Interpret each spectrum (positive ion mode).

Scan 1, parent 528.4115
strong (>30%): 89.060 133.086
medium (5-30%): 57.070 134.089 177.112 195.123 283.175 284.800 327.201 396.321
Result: Fragments: 327.201 C14H31O8+, 133.086 C6H13O3+, 89.060 C4H9O2+. Likely formula C26H54O9 ([M+NH4]+, ion C26H58NO9+). tR 4.4 min.
Candidates for C26H54O9 [M+NH4]+, with the chance of each: CCCCCCCCCCC(O)COCCOCCOCCOCCOCCOCCOCCO: 0.15; OCCCCCCCCCCCCOCCOCCOCCOCCOCCOCCOCCO (in silico): 0.05; CCCCCCCCCCCC(O)OCCOCCOCCOCCOCCOCCOCCO (in silico): 0.03; something else: 0.77

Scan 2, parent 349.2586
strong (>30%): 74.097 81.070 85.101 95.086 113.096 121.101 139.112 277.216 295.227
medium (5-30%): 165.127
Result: Likely formula C18H36O6 ([M+H]+, ion C18H37O6+). tR 3.6 min.
Candidates for C18H36O6 [M+H]+, with the chance of each: 9,10,12,13-Tetrahydroxyoctadecanoic acid, CCCCCC(O)C(O)CC(O)C(O)CCCCCCCC(=O)O: 0.34; Tetrasclerol E, CCCC(O)C(O)CCC(O)C(O)CCCCCCCCC(=O)O: 0.06; something else: 0.60

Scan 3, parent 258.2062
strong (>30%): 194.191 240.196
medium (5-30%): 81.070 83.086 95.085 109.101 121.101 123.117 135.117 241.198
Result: Fragments: 240.196 C14H26NO2+, 194.191 C13H24N+, 121.101 C9H13+, 109.101 C8H13+, 95.085 C7H11+, 83.086 C6H11+. Likely formula C14H27NO3 ([M+H]+, ion C14H28NO3+). Class: Fatty Acyls. tR 4.1 min.
Candidates for C14H27NO3 [M+H]+, with the chance of each: 14-amino-14-oxotetradecanoic acid, NC(=O)CCCCCCCCCCCCC(=O)O (in silico): 0.16; something else: 0.84

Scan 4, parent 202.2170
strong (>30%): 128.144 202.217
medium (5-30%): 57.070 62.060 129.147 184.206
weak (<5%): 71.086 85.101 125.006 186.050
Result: Likely formula C12H27NO ([M+H]+, ion C12H28NO+). tR 3.6 min.

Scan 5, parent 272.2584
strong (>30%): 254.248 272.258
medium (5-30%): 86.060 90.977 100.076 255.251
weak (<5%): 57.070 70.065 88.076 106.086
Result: Likely formula C16H33NO2 ([M+H]+, ion C16H34NO2+). tR 4.3 min.
Candidates for C16H33NO2 [M+H]+, with the chance of each: CCCCCCCCCCCCN1CCOC(O)C1 (in silico): 0.11; something else: 0.89

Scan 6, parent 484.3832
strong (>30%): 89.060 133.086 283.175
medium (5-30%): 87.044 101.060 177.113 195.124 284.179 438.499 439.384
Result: Peaks explained: 133.086 C6H13O3+, 89.060 C4H9O2+. Likely formula C24H50O8 ([M+NH4]+, ion C24H54NO8+). tR 4.4 min.
Candidates for C24H50O8 [M+NH4]+, with the chance of each: OCCCCCCCCCCCCOCCOCCOCCOCCOCCOCCO: 0.26; CCCCCCCCCCC(O)COCCOCCOCCOCCOCCOCCO: 0.06; something else: 0.68

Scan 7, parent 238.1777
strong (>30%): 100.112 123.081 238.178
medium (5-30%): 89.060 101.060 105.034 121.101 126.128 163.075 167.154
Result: Composition C12H25NNaO2+; not identified further. This ion alone may not settle the call. tR 3.5 min.

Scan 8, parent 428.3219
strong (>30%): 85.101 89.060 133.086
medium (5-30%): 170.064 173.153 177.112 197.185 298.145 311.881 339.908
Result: Likely formula C20H42O8 ([M+NH4]+, ion C20H46NO8+). Class: Organooxygen compounds. tR 4.1 min.
Candidates for C20H42O8 [M+NH4]+, with the chance of each: CCCCCCOCCOCCOCCOCCOCCOCCOCCO: 0.47; CCC(C)CCOCCOCCOCCOCCOCCOCCOCCO: 0.12; something else: 0.41

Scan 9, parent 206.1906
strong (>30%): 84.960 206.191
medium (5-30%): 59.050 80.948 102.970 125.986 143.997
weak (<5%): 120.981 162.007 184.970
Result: Not annotated. tR 3.5 min.

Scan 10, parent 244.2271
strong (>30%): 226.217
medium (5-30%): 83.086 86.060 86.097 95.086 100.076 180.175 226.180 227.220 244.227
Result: Likely formula C14H29NO2 ([M+H]+, ion C14H30NO2+). tR 3.8 min.

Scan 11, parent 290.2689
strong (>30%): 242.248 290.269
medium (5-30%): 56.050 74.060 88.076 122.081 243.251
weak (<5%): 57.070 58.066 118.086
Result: Fragments: 242.248 C15H32NO+, 122.081 C4H12NO3+, 88.076 C4H10NO+, 74.060 C3H8NO+. Composition C16H36NO3+; not identified further. Class: Organonitrogen compounds. tR 4.3 min.

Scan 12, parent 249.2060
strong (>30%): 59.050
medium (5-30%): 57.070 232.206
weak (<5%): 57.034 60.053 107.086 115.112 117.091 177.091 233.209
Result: Likely formula C13H28O4 ([M+H]+, ion C13H29O4+). Class: Organooxygen compounds. tR 4.0 min.
Candidates for C13H28O4 [M+H]+, with the chance of each: Tri(propylene glycol) butyl ether, CCCCOCC(C)OCC(C)OCC(C)O: 0.11; 2-[2-(2-butoxypropoxy)propoxy]propan-1-ol, CCCCOC(C)COC(C)COC(C)CO: 0.04; 3-[3-(3-butoxypropoxy)propoxy]propan-1-ol, CCCCOCCCOCCCOCCCO: 0.03; something else: 0.82

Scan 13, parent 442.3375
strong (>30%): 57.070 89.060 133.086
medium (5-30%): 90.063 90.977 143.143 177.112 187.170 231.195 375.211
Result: Main product ions: 89.060 C4H9O2+, 57.070 C4H9+. Likely formula C21H44O8 ([M+NH4]+, ion C21H48NO8+). Class: Organooxygen compounds. tR 4.4 min.
Candidates for C21H44O8 [M+NH4]+, with the chance of each: CCCCCCCOCCOCCOCCOCCOCCOCCOCCO: 0.48; CCC(C)CCCOCCOCCOCCOCCOCCOCCOCCO: 0.06; something else: 0.46

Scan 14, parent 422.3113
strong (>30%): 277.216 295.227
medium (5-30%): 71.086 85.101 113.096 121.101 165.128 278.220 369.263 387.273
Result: Fragment formulas: 369.263 C21H37O5+, 295.227 C18H31O3+, 277.216 C18H29O2+, 113.096 C7H13O+. Likely formula C21H40O7 ([M+NH4]+, ion C21H44NO7+). Class: Fatty Acyls. tR 3.9 min.

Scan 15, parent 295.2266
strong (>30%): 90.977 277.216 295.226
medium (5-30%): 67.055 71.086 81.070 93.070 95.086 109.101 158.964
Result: Composition C18H31O3+; not identified further. tR 4.5 min.

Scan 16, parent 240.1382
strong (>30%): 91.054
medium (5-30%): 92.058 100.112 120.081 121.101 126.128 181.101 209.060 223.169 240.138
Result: Likely formula C16H17NO ([M+H]+, ion C16H18NO+). tR 4.5 min.
Candidates for C16H17NO [M+H]+, with the chance of each: N,N-dibenzylacetamide, CC(=O)N(Cc1ccccc1)Cc1ccccc1: 0.46; something else: 0.54

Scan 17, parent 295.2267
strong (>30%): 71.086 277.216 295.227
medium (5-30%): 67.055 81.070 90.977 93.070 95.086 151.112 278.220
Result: Composition C18H31O3+; not identified further. Class: Fatty Acyls. tR 4.1 min.

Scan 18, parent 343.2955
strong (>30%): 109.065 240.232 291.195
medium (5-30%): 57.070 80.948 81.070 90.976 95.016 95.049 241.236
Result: Composition C19H39N2O3+; not identified further. Class: Carboxylic acids and derivatives. tR 4.2 min.

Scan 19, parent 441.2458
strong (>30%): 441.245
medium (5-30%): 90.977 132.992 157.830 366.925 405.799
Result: Unassigned. tR 3.2 min.

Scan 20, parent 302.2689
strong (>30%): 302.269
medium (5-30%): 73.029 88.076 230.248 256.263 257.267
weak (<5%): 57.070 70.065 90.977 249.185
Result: Likely formula C17H35NO3 ([M+H]+, ion C17H36NO3+). tR 4.3 min.

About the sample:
Acquired on: Q Exactive
This injection: run type: blank
Project: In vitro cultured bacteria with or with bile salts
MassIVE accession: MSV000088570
